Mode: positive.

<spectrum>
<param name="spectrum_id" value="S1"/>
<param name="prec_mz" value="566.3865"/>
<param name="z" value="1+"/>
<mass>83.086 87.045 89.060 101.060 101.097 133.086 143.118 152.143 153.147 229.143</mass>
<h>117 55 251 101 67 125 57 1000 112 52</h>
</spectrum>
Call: Ion formula C26H57NNaO10+; adduct and structure open. This ion alone may not settle the call. It comes off at 290 s.
Peaks: 83.086: C6H11+; 87.045: C4H7O2+; 89.060: C4H9O2+; 101.060: C5H9O2+; 101.097: C6H13O+; 152.143: C10H18N+; 229.143: C12H21O4+

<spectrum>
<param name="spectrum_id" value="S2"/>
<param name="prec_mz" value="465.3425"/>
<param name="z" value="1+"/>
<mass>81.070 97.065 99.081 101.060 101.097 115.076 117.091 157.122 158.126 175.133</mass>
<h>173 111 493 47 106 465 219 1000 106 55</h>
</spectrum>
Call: Ion C24H49O8+, likely [M+H]+ of C24H48O8; structure open. It comes off at 293 s.
Peaks: 81.070: C6H9+; 97.065: C6H9O+; 99.081: C6H11O+; 101.060: C5H9O2+; 101.097: C6H13O+; 115.076: C6H11O2+; 117.091: C6H13O2+; 157.122: C9H17O2+; 175.133: C9H19O3+
Chance of each structure for C24H48O8 [M+H]+: C=CCOCC(C)OCC(C)OCC(C)OCC(C)OCC(C)OCC(C)OCC(C)O (in silico): 16%; CCC(C)(C)C(=O)OCC(C)OCC(C)OCC(C)OCC(C)OCC(C)OCC(C)O: 3%; none of these: 81%

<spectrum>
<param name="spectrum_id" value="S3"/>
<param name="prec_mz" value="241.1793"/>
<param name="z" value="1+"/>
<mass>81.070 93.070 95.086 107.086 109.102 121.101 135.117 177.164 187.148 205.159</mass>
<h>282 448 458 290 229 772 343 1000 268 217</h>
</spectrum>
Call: Level 3: related to the [M+H-H2O]+ ion of Brassylic acid, O=C(O)CCCCCCCCCCCC(=O)O, with +CH2 (+14.0157 Da). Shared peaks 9, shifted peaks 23. That gives C14H25O3+. The link is tentative. It comes off at 299 s.
Peaks: 81.070: C6H9+; 93.070: C7H9+; 95.086: C7H11+; 107.086: C8H11+; 109.102: C8H13+; 121.101: C9H13+; 135.117: C10H15+; 177.164: C13H21+; 187.148: C14H19+; 205.159: C14H21O+

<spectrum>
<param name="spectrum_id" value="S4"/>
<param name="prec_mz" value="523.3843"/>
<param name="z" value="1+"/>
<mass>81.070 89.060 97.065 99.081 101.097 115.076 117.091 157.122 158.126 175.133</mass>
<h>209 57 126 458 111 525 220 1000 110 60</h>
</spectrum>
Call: Ion formula C27H55O9+; adduct and structure open. This ion alone may not settle the call. It comes off at 304 s.
Peaks: 81.070: C6H9+; 89.060: C4H9O2+; 97.065: C6H9O+; 99.081: C6H11O+; 101.097: C6H13O+; 115.076: C6H11O2+; 117.091: C6H13O2+; 157.122: C9H17O2+; 175.133: C9H19O3+

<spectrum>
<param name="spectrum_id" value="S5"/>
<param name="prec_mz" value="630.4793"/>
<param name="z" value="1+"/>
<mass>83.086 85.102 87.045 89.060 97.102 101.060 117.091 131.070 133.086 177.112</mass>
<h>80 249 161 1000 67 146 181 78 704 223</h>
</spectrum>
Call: Best ion formula, uncertain: C31H68NO11+. It comes off at 318 s.
Peaks: 83.086: C6H11+; 85.102: C6H13+; 87.045: C4H7O2+; 89.060: C4H9O2+; 97.102: C7H13+; 101.060: C5H9O2+; 117.091: C6H13O2+; 131.070: C6H11O3+
Chance of each structure for C31H64O11 [M+NH4]+: CCCCCCCCCCCOCCOCCOCCOCCOCCOCCOCCOCCOCCOCCO: 30%; CCCCCCCCCCOCC(C)OCCOCCOCCOCCOCCOCCOCCOCCOCCO (in silico): 4%; none of these: 66%

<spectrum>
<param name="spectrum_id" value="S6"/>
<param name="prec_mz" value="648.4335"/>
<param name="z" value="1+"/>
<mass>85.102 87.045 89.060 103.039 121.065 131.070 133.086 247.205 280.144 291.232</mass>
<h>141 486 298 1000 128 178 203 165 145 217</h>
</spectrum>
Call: Ion C33H62NO11+, likely [M+NH4]+ of C33H58O11; structure open. Likely class: Phenol ethers. It comes off at 325 s.
Peaks: 85.102: C6H13+; 87.045: C4H7O2+; 89.060: C4H9O2+; 103.039: C4H7O3+; 121.065: C8H9O+; 131.070: C6H11O3+; 247.205: C17H27O+; 291.232: C19H31O2+
Chance of each structure for C33H58O11 [M+NH4]+: CCCCCCCCCc1ccc(OCCOCCOCCOCCOCCOCCOCCOCCOCC(=O)O)cc1 (in silico): 11%; CCC(C)CCC(CC)c1ccc(OCCOCCOCCOCCOCCOCCOCCOCCOCC(=O)O)cc1: 5%; none of these: 84%

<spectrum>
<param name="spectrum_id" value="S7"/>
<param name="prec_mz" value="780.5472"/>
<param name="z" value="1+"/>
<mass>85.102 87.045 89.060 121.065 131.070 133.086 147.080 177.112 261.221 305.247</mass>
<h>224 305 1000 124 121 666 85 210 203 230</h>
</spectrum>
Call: Ion C40H78NO13+, likely [M+NH4]+ of C40H74O13; structure open. It comes off at 329 s.
Peaks: 85.102: C6H13+; 87.045: C4H7O2+; 89.060: C4H9O2+; 121.065: C8H9O+; 131.070: C6H11O3+; 147.080: C10H11O+; 261.221: C18H29O+; 305.247: C20H33O2+
Chance of each structure for C40H74O13 [M+NH4]+: CCCCCCCCCCc1ccc(OCCOCCOCCOCCOCCOCCOCCOCCOCCOCCOCCOCCO)cc1 (in silico): 13%; none of these: 87%

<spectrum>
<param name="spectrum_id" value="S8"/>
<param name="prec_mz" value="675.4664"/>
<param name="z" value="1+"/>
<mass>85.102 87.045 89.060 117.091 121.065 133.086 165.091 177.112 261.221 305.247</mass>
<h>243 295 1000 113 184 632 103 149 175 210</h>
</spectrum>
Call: Ion formula C36H67O11+; adduct and structure open. It comes off at 330 s.
Peaks: 85.102: C6H13+; 87.045: C4H7O2+; 89.060: C4H9O2+; 117.091: C6H13O2+; 121.065: C8H9O+; 165.091: C10H13O2+; 261.221: C18H29O+; 305.247: C20H33O2+

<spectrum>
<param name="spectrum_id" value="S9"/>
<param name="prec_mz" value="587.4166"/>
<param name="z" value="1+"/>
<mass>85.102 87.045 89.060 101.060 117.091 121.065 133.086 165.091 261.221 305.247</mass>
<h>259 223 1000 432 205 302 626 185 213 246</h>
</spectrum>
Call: Ion formula C32H59O9+; adduct and structure open. It comes off at 331 s.
Peaks: 85.102: C6H13+; 87.045: C4H7O2+; 101.060: C5H9O2+; 117.091: C6H13O2+; 121.065: C8H9O+; 165.091: C10H13O2+; 261.221: C18H29O+; 305.247: C20H33O2+

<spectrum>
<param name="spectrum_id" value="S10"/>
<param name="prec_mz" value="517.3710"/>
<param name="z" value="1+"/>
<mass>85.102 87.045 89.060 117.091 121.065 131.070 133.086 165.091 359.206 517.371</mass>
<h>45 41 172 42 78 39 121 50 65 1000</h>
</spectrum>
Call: Ion C26H54NaO8+, likely [M+Na]+ of C26H54O8; structure open. Likely class: Organooxygen compounds. This ion alone may not settle the call. It comes off at 332 s.
Peaks: 85.102: C6H13+; 87.045: C4H7O2+; 89.060: C4H9O2+; 117.091: C6H13O2+; 121.065: C8H9O+; 131.070: C6H11O3+; 165.091: C10H13O2+; 359.206: C16H32NaO7+; 517.371: C26H54NaO8+ (precursor)

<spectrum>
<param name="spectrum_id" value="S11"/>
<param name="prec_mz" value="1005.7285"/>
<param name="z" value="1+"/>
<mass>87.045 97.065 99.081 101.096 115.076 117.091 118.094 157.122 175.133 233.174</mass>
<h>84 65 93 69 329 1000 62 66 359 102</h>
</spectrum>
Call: Ion formula C51H105O18+; adduct and structure open. It comes off at 334 s.
Peaks: 87.045: C4H7O2+; 97.065: C6H9O+; 99.081: C6H11O+; 101.096: C6H13O+; 115.076: C6H11O2+; 117.091: C6H13O2+; 157.122: C9H17O2+; 175.133: C9H19O3+; 233.174: C12H25O4+

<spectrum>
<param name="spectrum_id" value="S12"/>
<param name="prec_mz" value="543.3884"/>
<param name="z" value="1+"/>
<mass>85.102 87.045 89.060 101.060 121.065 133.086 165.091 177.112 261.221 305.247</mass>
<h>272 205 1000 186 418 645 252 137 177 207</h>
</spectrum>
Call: Ion C30H55O8+, likely [M+H]+ of C30H54O8; structure open. It comes off at 334 s.
Peaks: 85.102: C6H13+; 87.045: C4H7O2+; 101.060: C5H9O2+; 121.065: C8H9O+; 165.091: C10H13O2+; 261.221: C18H29O+; 305.247: C20H33O2+
Chance of each structure for C30H54O8 [M+H]+: CCCCCCCCCCc1ccc(OCCOCCOCCOCCOCCOCCOCCO)cc1 (in silico): 14%; none of these: 86%

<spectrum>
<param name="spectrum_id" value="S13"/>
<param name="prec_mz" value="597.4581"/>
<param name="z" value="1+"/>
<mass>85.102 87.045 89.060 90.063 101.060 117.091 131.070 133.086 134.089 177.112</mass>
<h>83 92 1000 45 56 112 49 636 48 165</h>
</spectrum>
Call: Ion C31H65O10+, likely [M+H]+ of C31H64O10; structure open. It comes off at 335 s.
Peaks: 85.102: C6H13+; 87.045: C4H7O2+; 89.060: C4H9O2+; 101.060: C5H9O2+; 117.091: C6H13O2+; 131.070: C6H11O3+
Chance of each structure for C31H64O10 [M+H]+: CCCCCCCCCCCCCOCCOCCOCCOCCOCCOCCOCCOCCOCCO: 15%; none of these: 85%

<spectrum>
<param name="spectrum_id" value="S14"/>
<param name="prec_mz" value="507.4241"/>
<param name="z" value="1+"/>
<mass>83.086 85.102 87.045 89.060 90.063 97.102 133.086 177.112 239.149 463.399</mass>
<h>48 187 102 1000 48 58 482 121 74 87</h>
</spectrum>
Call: Ion C28H59O7+, likely [M+H]+ of C28H58O7; structure open. It comes off at 361 s.
Peaks: 83.086: C6H11+; 85.102: C6H13+; 87.045: C4H7O2+; 97.102: C7H13+; 239.149: C10H23O6+; 463.399: C26H55O6+
Chance of each structure for C28H58O7 [M+H]+: CCCCCCCCCCCCCCCCOCCOCCOCCOCCOCCOCCO: 44%; none of these: 56%

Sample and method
Listed for the study as a whole: Homo sapiens, environmental samples
Acquired on: Orbitrap (Q-Exactive)
Study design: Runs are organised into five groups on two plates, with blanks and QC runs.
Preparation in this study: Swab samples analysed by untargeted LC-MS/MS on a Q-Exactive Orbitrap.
Material: swab
Repository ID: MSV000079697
